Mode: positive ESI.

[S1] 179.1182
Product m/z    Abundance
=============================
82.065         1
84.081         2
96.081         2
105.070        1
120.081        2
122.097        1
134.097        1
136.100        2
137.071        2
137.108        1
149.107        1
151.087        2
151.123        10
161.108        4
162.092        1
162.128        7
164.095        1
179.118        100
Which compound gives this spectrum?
Ion formula C10H15N2O+; adduct and structure open. Observed at 1.9 min.
Peak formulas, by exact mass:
- 82.065 = C5H8N+
- 84.081 = C5H10N+
- 96.081 = C6H10N+
- 105.070 = C8H9+
- 120.081 = C8H10N+
- 122.097 = C8H12N+
- 134.097 = C9H12N+
- 136.100 = C8H12N2+•
- 137.071 = C7H9N2O+
- 137.108 = C8H13N2+
- 149.107 = C9H13N2+
- 151.087 = C8H11N2O+
- 151.123 = C9H15N2+
- 161.108 = C10H13N2+
- 162.092 = C10H12NO+
- 164.095 = C9H12N2O+•
- 179.118 = precursor

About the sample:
Organism: Homo sapiens
MS platform: Q Exactive
Study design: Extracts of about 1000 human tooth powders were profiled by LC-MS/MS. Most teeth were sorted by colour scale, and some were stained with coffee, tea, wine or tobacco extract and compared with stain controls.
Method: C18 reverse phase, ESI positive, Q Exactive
Clinical group: no disease reported
Extract: methanol-water (1:1)
Material: tooth powder
Data set: phase2 1000 teeth
